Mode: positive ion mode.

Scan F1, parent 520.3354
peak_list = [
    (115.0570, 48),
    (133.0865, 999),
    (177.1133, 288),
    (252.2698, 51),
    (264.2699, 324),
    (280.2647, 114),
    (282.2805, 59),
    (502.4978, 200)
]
Ion formula C22H50NO12+; adduct and structure open. Likely class: Organooxygen compounds. Estimated probability 0.99. Eluted at 143 s.
Peak assignments: 133.0865 C6H13O3+ | 177.1133 C8H17O4+ | 252.2698 C17H34N+ | 264.2699 C18H34N+ | 280.2647 C18H34NO+ | 282.2805 C18H36NO+

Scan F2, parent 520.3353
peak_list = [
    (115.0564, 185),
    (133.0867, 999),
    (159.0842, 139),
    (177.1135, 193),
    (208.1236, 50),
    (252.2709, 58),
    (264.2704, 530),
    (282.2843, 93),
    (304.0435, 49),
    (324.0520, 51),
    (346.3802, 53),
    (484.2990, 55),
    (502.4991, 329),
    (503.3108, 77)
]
Ion formula C22H50NO12+; adduct and structure open. Likely class: Organooxygen compounds. Estimated probability 0.99. Eluted at 155 s.
Peak assignments: 133.0867 C6H13O3+ | 177.1135 C8H17O4+ | 252.2709 C17H34N+ | 264.2704 C18H34N+ | 503.3108 C22H47O12+

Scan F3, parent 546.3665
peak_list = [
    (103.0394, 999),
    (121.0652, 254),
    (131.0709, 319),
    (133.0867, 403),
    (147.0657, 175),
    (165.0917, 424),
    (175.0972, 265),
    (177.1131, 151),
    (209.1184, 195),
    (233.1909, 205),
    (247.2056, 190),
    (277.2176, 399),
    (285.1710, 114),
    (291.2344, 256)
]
Ion C28H52NO9+, likely [M+NH4]+ of C28H48O9; structure open. Likely class: Benzene and substituted derivatives. Estimated probability 0.93. Eluted at 245 s.
Candidates for C28H48O9 [M+NH4]+, with the chance of each: 0.17 CC(C)(C)CC(C)(C)c1ccc(OCCOCCOCCOCCOCCOCCOCC(=O)O)cc1 (in silico) | 0.06 CCCCCCCCc1ccc(OCCOCCOCCOCCOCCOCCOCC(=O)O)cc1 | 0.77 not listed
Peak assignments: 103.0394 C4H7O3+ | 121.0652 C8H9O+ | 131.0709 C6H11O3+ | 133.0867 C6H13O3+ | 147.0657 C6H11O4+ | 165.0917 C10H13O2+ | 175.0972 C8H15O4+ | 177.1131 C8H17O4+ | 209.1184 C12H17O3+ | 233.1909 C16H25O+ | 277.2176 C18H29O2+ | 285.1710 C15H25O5+ | 291.2344 C19H31O2+

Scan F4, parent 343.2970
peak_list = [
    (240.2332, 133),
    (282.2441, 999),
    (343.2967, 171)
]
Ion formula C19H39N2O3+; adduct and structure open. Estimated probability 1.00. Eluted at 258 s.
Peak assignments: 240.2332 C15H30NO+ | 282.2441 C17H32NO2+ | 343.2967 C19H39N2O3+ (precursor)

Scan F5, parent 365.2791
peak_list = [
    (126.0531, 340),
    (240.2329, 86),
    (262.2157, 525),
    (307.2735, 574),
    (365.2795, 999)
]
[M+Na]+ of C19H38N2O3: Lauramidopropyl betaine, CCCCCCCCCCCC(=O)NCCC[N+](C)(C)CC(=O)[O-], or an isomer much like it. Likely class: Carboxylic acids and derivatives. Estimated probability 0.94. Eluted at 283 s.
Candidates for C19H38N2O3 [M+Na]+, with the chance of each: 0.94 Lauramidopropyl betaine, CCCCCCCCCCCC(=O)NCCC[N+](C)(C)CC(=O)[O-] | 0.06 not listed
Peak assignments: 126.0531 C4H9NNaO2+ | 240.2329 C15H30NO+ | 262.2157 C15H29NNaO+ | 307.2735 C17H36N2NaO+ | 365.2795 C19H38N2NaO3+ (precursor)

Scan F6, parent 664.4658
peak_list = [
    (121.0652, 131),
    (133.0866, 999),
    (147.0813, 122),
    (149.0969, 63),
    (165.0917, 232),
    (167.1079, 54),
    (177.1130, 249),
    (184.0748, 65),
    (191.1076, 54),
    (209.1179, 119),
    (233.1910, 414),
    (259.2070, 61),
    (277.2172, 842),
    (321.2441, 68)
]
Ion C34H66NO11+, likely [M+NH4]+ of C34H62O11; structure open. Likely class: Benzene and substituted derivatives. Estimated probability 0.96. Eluted at 345 s.
Candidates for C34H62O11 [M+NH4]+, with the chance of each: 0.47 Oxtoxynol-10, CC(C)(C)CC(C)(C)c1ccc(OCCOCCOCCOCCOCCOCCOCCOCCOCCOCCO)cc1 | 0.09 CCCCCCCCc1ccc(OCCOCCOCCOCCOCCOCCOCCOCCOCCOCCO)cc1 | 0.03 CCCCCC(C)(C)c1ccc(OCCOCCOCCOCCOCCOCCOCCOCCOCCOCCO)cc1 | 0.41 not listed
Peak assignments: 121.0652 C8H9O+ | 133.0866 C6H13O3+ | 147.0813 C10H11O+ | 149.0969 C10H13O+ | 165.0917 C10H13O2+ | 167.1079 C10H15O2+ | 177.1130 C8H17O4+ | 191.1076 C12H15O2+ | 209.1179 C12H17O3+ | 233.1910 C16H25O+ | 259.2070 C18H27O+ | 277.2172 C18H29O2+ | 321.2441 C20H33O3+

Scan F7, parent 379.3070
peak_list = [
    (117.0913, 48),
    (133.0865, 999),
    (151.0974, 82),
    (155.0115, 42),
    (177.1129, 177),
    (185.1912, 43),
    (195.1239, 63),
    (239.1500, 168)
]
Ion formula C20H43O6+; adduct and structure open. Likely class: Organooxygen compounds. Estimated probability 1.00. Eluted at 381 s.
Peak assignments: 117.0913 C6H13O2+ | 133.0865 C6H13O3+ | 151.0974 C6H15O4+ | 177.1129 C8H17O4+ | 185.1912 C12H25O+ | 195.1239 C8H19O5+ | 239.1500 C10H23O6+

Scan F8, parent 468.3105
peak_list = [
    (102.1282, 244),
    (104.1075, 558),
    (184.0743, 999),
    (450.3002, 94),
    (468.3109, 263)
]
lysophosphatidylcholine; LPC 14:0; C22H46NO7P; [M+H]+. Eluted at 382 s.
Peak assignments: 102.1282 C6H16N+ | 104.1075 C5H14NO+ | 184.0743 C5H15NO4P+ | 450.3002 C22H45NO6P+ | 468.3109 C22H47NO7P+ (precursor)

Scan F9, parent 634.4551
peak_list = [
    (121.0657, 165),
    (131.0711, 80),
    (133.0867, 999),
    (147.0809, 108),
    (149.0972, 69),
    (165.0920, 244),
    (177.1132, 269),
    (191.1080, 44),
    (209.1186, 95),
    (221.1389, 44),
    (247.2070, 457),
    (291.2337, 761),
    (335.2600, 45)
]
[M+NH4]+ of C33H60O10: Nonoxynol-9, CCCCCCCCCc1ccc(OCCOCCOCCOCCOCCOCCOCCOCCOCCO)cc1, or an isomer much like it. Likely class: Phenol ethers. Estimated probability 0.99. Eluted at 397 s.
Candidates for C33H60O10 [M+NH4]+, with the chance of each: 0.38 Nonoxynol-9, CCCCCCCCCc1ccc(OCCOCCOCCOCCOCCOCCOCCOCCOCCO)cc1 | 0.06 CCC(C)CC(C)(CC)c1ccc(OCCOCCOCCOCCOCCOCCOCCOCCOCCO)cc1 | 0.05 CCC(C)CCC(CC)c1ccc(OCCOCCOCCOCCOCCOCCOCCOCCOCCO)cc1 | 0.04 CCCCCCC(C)(C)c1ccc(OCCOCCOCCOCCOCCOCCOCCOCCOCCO)cc1 | 0.47 not listed
Peak assignments: 121.0657 C8H9O+ | 131.0711 C6H11O3+ | 133.0867 C6H13O3+ | 147.0809 C10H11O+ | 149.0972 C10H13O+ | 165.0920 C10H13O2+ | 177.1132 C8H17O4+ | 191.1080 C12H15O2+ | 209.1186 C12H17O3+ | 221.1389 C10H21O5+ | 247.2070 C17H27O+ | 291.2337 C19H31O2+ | 335.2600 C21H35O3+

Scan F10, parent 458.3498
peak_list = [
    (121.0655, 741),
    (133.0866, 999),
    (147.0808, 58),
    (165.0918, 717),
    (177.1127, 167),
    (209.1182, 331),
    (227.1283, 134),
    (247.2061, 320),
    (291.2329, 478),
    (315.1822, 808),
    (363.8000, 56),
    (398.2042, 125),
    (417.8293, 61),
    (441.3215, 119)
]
Ion C25H48NO6+, likely [M+NH4]+ of C25H44O6; structure open. Likely class: Benzene and substituted derivatives. Estimated probability 0.99. Eluted at 414 s.
Candidates for C25H44O6 [M+NH4]+, with the chance of each: 0.43 CCCCCCC(C)(C)c1ccc(OCCOCCOCCOCCOCCO)cc1 | 0.11 CCCCCCCCCc1ccc(OCCOCCOCCOCCOCCO)cc1 | 0.04 CCCCCC(C)(CC)c1ccc(OCCOCCOCCOCCOCCO)cc1 | 0.04 CCC(C)CCC(CC)c1ccc(OCCOCCOCCOCCOCCO)cc1 | 0.38 not listed
Peak assignments: 121.0655 C8H9O+ | 147.0808 C10H11O+ | 165.0918 C10H13O2+ | 209.1182 C12H17O3+ | 227.1283 C12H19O4+ | 247.2061 C17H27O+ | 315.1822 C16H27O6+

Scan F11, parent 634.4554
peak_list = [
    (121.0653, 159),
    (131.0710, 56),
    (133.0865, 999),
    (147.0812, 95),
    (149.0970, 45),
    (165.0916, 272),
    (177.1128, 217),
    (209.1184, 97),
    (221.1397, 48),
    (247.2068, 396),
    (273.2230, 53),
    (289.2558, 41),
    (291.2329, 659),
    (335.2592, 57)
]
[M+NH4]+ of C33H60O10: Nonoxynol-9, CCCCCCCCCc1ccc(OCCOCCOCCOCCOCCOCCOCCOCCOCCO)cc1, or an isomer much like it. Likely class: Phenol ethers. Estimated probability 0.99. Eluted at 416 s.
Candidates for C33H60O10 [M+NH4]+, with the chance of each: 0.37 Nonoxynol-9, CCCCCCCCCc1ccc(OCCOCCOCCOCCOCCOCCOCCOCCOCCO)cc1 | 0.06 CCC(C)CC(C)(CC)c1ccc(OCCOCCOCCOCCOCCOCCOCCOCCOCCO)cc1 | 0.05 CCC(C)CCC(CC)c1ccc(OCCOCCOCCOCCOCCOCCOCCOCCOCCO)cc1 | 0.04 CCCCCCC(C)(C)c1ccc(OCCOCCOCCOCCOCCOCCOCCOCCOCCO)cc1 | 0.48 not listed
Peak assignments: 121.0653 C8H9O+ | 131.0710 C6H11O3+ | 133.0865 C6H13O3+ | 147.0812 C10H11O+ | 149.0970 C10H13O+ | 165.0916 C10H13O2+ | 177.1128 C8H17O4+ | 209.1184 C12H17O3+ | 221.1397 C10H21O5+ | 247.2068 C17H27O+ | 273.2230 C19H29O+ | 291.2329 C19H31O2+ | 335.2592 C21H35O3+

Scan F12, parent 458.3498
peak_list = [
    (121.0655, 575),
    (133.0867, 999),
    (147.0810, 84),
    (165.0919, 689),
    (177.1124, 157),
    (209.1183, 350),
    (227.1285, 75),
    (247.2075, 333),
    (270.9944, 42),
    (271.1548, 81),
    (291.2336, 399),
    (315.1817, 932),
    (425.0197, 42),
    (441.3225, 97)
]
Ion C25H48NO6+, likely [M+NH4]+ of C25H44O6; structure open. Likely class: Benzene and substituted derivatives. Estimated probability 1.00. Eluted at 423 s.
Candidates for C25H44O6 [M+NH4]+, with the chance of each: 0.43 CCCCCCC(C)(C)c1ccc(OCCOCCOCCOCCOCCO)cc1 | 0.11 CCCCCCCCCc1ccc(OCCOCCOCCOCCOCCO)cc1 | 0.04 CCCCCC(C)(CC)c1ccc(OCCOCCOCCOCCOCCO)cc1 | 0.04 CCC(C)CCC(CC)c1ccc(OCCOCCOCCOCCOCCO)cc1 | 0.38 not listed
Peak assignments: 121.0655 C8H9O+ | 147.0810 C10H11O+ | 165.0919 C10H13O2+ | 209.1183 C12H17O3+ | 227.1285 C12H19O4+ | 247.2075 C17H27O+ | 271.1548 C14H23O5+ | 315.1817 C16H27O6+ | 441.3225 C25H45O6+

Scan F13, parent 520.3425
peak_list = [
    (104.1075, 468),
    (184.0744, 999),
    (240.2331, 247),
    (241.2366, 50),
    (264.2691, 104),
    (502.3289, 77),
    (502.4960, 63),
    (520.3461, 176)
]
Lipid: LPC 18:2 (C26H50NO7P, [M+H]+). Eluted at 425 s.
Peak assignments: 104.1075 C5H14NO+ | 184.0744 C5H15NO4P+ | 240.2331 C15H30NO+ | 520.3461 C26H51NO7P+ (precursor)

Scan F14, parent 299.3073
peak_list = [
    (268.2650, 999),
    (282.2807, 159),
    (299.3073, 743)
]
Ion C18H39N2O+, likely [M+H]+ of C18H38N2O; structure open. Estimated probability 1.00. Eluted at 433 s.
Candidates for C18H38N2O [M+H]+, with the chance of each: 0.39 N-[3-(methylamino)propyl]tetradecanamide, CCCCCCCCCCCCCC(=O)NCCCNC | 0.61 not listed
Peak assignments: 268.2650 C17H34NO+ | 282.2807 C18H36NO+ | 299.3073 C18H39N2O+ (precursor)

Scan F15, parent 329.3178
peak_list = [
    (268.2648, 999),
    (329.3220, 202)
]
Ion formula C19H41N2O2+; adduct and structure open. Estimated probability 0.98. Eluted at 442 s.
Candidates for C19H40N2O2 [M+H]+, with the chance of each: 0.28 N,N-dimethyl-3-(tetradecanoylamino)propan-1-amine oxide, CCCCCCCCCCCCCC(=O)NCCC[N+](C)(C)[O-] | 0.72 not listed
Peak assignments: 268.2648 C17H34NO+ | 329.3220 C19H41N2O2+ (precursor)

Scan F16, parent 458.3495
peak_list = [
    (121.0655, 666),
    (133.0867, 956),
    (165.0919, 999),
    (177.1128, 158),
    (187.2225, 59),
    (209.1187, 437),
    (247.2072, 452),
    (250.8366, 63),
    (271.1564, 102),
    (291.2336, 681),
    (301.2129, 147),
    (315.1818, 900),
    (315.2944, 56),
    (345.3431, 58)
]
Ion C25H48NO6+, likely [M+NH4]+ of C25H44O6; structure open. Likely class: Benzene and substituted derivatives. Estimated probability 0.99. Eluted at 447 s.
Candidates for C25H44O6 [M+NH4]+, with the chance of each: 0.43 CCCCCCC(C)(C)c1ccc(OCCOCCOCCOCCOCCO)cc1 | 0.11 CCCCCCCCCc1ccc(OCCOCCOCCOCCOCCO)cc1 | 0.04 CCCCCC(C)(CC)c1ccc(OCCOCCOCCOCCOCCO)cc1 | 0.04 CCC(C)CCC(CC)c1ccc(OCCOCCOCCOCCOCCO)cc1 | 0.38 not listed
Peak assignments: 121.0655 C8H9O+ | 165.0919 C10H13O2+ | 209.1187 C12H17O3+ | 247.2072 C17H27O+ | 271.1564 C14H23O5+ | 315.1818 C16H27O6+

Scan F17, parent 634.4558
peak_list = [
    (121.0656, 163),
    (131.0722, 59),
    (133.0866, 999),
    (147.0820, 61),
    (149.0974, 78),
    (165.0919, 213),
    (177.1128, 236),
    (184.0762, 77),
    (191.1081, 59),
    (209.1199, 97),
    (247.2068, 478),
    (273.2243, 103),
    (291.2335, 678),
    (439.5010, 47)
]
[M+NH4]+ of C33H60O10: Nonoxynol-9, CCCCCCCCCc1ccc(OCCOCCOCCOCCOCCOCCOCCOCCOCCO)cc1, or an isomer much like it. Likely class: Phenol ethers. Estimated probability 0.99. Eluted at 450 s.
Candidates for C33H60O10 [M+NH4]+, with the chance of each: 0.38 Nonoxynol-9, CCCCCCCCCc1ccc(OCCOCCOCCOCCOCCOCCOCCOCCOCCO)cc1 | 0.06 CCC(C)CC(C)(CC)c1ccc(OCCOCCOCCOCCOCCOCCOCCOCCOCCO)cc1 | 0.05 CCC(C)CCC(CC)c1ccc(OCCOCCOCCOCCOCCOCCOCCOCCOCCO)cc1 | 0.04 CCCCCCC(C)(C)c1ccc(OCCOCCOCCOCCOCCOCCOCCOCCOCCO)cc1 | 0.47 not listed
Peak assignments: 121.0656 C8H9O+ | 133.0866 C6H13O3+ | 147.0820 C10H11O+ | 149.0974 C10H13O+ | 165.0919 C10H13O2+ | 177.1128 C8H17O4+ | 184.0762 C12H10NO+ | 191.1081 C12H15O2+ | 247.2068 C17H27O+ | 291.2335 C19H31O2+

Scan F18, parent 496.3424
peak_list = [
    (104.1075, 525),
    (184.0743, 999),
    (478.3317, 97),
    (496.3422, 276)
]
[M+H]+ of LPC 16:0, C24H50NO7P (rule-based lipid annotation). Eluted at 459 s.
Peak assignments: 104.1075 C5H14NO+ | 184.0743 C5H15NO4P+ | 478.3317 C24H49NO6P+ | 496.3422 C24H51NO7P+ (precursor)

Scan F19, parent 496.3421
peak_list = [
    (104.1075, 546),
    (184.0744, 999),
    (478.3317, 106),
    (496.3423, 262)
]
LPC 16:0, C24H50NO7P, [M+H]+; lysophosphatidylcholine by its class-specific fragments. Eluted at 470 s.
Peak assignments: 104.1075 C5H14NO+ | 184.0744 C5H15NO4P+ | 478.3317 C24H49NO6P+ | 496.3423 C24H51NO7P+ (precursor)

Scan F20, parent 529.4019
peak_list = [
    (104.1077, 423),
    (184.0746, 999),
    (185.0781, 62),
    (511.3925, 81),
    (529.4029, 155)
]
The ion is best explained as C32H53N2O4+. Eluted at 479 s.
Peak assignments: 104.1077 C5H14NO+ | 184.0746 C9H12O4+• | 511.3925 C32H51N2O3+ | 529.4029 C32H53N2O4+ (precursor)

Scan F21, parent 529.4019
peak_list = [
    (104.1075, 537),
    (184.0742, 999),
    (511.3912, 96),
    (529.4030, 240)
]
Precursor ion composition C32H53N2O4+; no structure assigned. Eluted at 500 s.
Peak assignments: 104.1075 C5H14NO+ | 184.0742 C9H12O4+• | 511.3912 C32H51N2O3+ | 529.4030 C32H53N2O4+ (precursor)

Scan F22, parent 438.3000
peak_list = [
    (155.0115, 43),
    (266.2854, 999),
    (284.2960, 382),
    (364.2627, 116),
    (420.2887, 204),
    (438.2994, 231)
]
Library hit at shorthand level: LPE O-16:1 | C21H44NO6P | [M+H]+. Belongs to ether lysophosphatidylethanolamine. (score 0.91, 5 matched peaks). Eluted at 521 s.
Peak assignments: 155.0115 C3H8O5P+ | 266.2854 C18H36N+ | 284.2960 C18H38NO+ | 364.2627 C18H39NO4P+ | 420.2887 C21H43NO5P+ | 438.2994 C21H45NO6P+ (precursor)

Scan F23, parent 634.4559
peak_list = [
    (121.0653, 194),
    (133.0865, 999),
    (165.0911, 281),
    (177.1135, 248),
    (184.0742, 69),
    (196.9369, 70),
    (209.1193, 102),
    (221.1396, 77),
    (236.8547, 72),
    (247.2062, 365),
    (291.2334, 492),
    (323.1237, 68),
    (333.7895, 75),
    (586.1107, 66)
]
[M+NH4]+ of C33H60O10: Nonoxynol-9, CCCCCCCCCc1ccc(OCCOCCOCCOCCOCCOCCOCCOCCOCCO)cc1, or an isomer much like it. Likely class: Phenol ethers. Estimated probability 0.95. Eluted at 548 s.
Candidates for C33H60O10 [M+NH4]+, with the chance of each: 0.32 Nonoxynol-9, CCCCCCCCCc1ccc(OCCOCCOCCOCCOCCOCCOCCOCCOCCO)cc1 | 0.06 CCC(C)CC(C)(CC)c1ccc(OCCOCCOCCOCCOCCOCCOCCOCCOCCO)cc1 | 0.05 CCC(C)CCC(CC)c1ccc(OCCOCCOCCOCCOCCOCCOCCOCCOCCO)cc1 | 0.04 CCCCCCC(C)(C)c1ccc(OCCOCCOCCOCCOCCOCCOCCOCCOCCO)cc1 | 0.53 not listed
Peak assignments: 121.0653 C8H9O+ | 133.0865 C6H13O3+ | 165.0911 C10H13O2+ | 177.1135 C8H17O4+ | 209.1193 C12H17O3+ | 221.1396 C10H21O5+ | 247.2062 C17H27O+ | 291.2334 C19H31O2+

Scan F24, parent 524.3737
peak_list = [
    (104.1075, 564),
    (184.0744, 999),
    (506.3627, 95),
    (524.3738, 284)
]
lysophosphatidylcholine; LPC 18:0; C26H54NO7P; [M+H]+. Eluted at 564 s.
Peak assignments: 104.1075 C5H14NO+ | 184.0744 C5H15NO4P+ | 506.3627 C26H53NO6P+ | 524.3738 C26H55NO7P+ (precursor)

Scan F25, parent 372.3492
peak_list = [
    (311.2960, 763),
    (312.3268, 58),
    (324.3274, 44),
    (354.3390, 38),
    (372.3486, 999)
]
Ion formula C22H46NO3+; adduct and structure open. Estimated probability 1.00. Eluted at 672 s.
Peak assignments: 311.2960 C20H39O2+ | 312.3268 C20H42NO+ | 324.3274 C21H42NO+ | 354.3390 C22H44NO2+ | 372.3486 C22H46NO3+ (precursor)

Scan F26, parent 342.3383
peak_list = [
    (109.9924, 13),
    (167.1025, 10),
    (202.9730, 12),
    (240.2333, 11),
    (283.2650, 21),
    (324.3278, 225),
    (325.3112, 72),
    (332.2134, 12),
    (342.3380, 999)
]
Ion C21H44NO2+, likely [M+H]+ of C21H43NO2; structure open. Estimated probability 0.88. Eluted at 684 s.
Peak assignments: 240.2333 C15H30NO+ | 283.2650 C18H35O2+ | 324.3278 C21H42NO+ | 325.3112 C21H41O2+ | 342.3380 C21H44NO2+ (precursor)

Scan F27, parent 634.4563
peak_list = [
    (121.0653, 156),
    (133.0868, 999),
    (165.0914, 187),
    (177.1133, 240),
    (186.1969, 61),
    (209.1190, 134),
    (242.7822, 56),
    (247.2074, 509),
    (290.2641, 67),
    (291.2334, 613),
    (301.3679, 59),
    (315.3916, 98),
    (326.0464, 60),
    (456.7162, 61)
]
[M+NH4]+ of C33H60O10: Nonoxynol-9, CCCCCCCCCc1ccc(OCCOCCOCCOCCOCCOCCOCCOCCOCCO)cc1, or an isomer much like it. Likely class: Phenol ethers. Estimated probability 0.97. Eluted at 692 s.
Candidates for C33H60O10 [M+NH4]+, with the chance of each: 0.32 Nonoxynol-9, CCCCCCCCCc1ccc(OCCOCCOCCOCCOCCOCCOCCOCCOCCO)cc1 | 0.06 CCC(C)CC(C)(CC)c1ccc(OCCOCCOCCOCCOCCOCCOCCOCCOCCO)cc1 | 0.05 CCC(C)CCC(CC)c1ccc(OCCOCCOCCOCCOCCOCCOCCOCCOCCO)cc1 | 0.04 CCCCCCC(C)(C)c1ccc(OCCOCCOCCOCCOCCOCCOCCOCCOCCO)cc1 | 0.53 not listed
Peak assignments: 121.0653 C8H9O+ | 133.0868 C6H13O3+ | 165.0914 C10H13O2+ | 177.1133 C8H17O4+ | 209.1190 C12H17O3+ | 247.2074 C17H27O+ | 291.2334 C19H31O2+

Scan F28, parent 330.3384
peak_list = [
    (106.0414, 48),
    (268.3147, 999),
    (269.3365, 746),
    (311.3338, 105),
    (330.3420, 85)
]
Ion formula C20H44NO2+; adduct and structure open. Estimated probability 0.94. Eluted at 707 s.
Candidates for C20H40O2 [M+NH4]+, with the chance of each: 0.30 eicosanoate, CCCCCCCCCCCCCCCCCCCC(=O)O | 0.07 ethyl stearate, CCCCCCCCCCCCCCCCCC(=O)OCC | 0.03 Decyl decanoate, CCCCCCCCCCOC(=O)CCCCCCCCC | 0.60 not listed

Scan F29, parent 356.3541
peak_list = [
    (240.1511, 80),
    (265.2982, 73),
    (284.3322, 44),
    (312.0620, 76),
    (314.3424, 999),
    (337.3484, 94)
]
Ion formula C22H46NO2+; adduct and structure open. Estimated probability 0.99. Eluted at 740 s.
Peak assignments: 284.3322 C19H42N+ | 314.3424 C20H44NO+

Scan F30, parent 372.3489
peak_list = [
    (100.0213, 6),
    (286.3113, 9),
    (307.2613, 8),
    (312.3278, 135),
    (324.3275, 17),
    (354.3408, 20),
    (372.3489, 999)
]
Ion C22H46NO3+, likely [M+H]+ of C22H45NO3; structure open. Estimated probability 0.97. Eluted at 761 s.
Peak assignments: 286.3113 C18H40NO+ | 312.3278 C20H42NO+ | 324.3275 C21H42NO+ | 372.3489 C22H46NO3+ (precursor)

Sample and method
Organism or sample type: Homo sapiens
Mass spectrometer: LTQ Orbitrap Velos
Material: cells
Strain: HEK293T
Time: 48 h
Treatment: viral protein NSP6 plasmid
Study: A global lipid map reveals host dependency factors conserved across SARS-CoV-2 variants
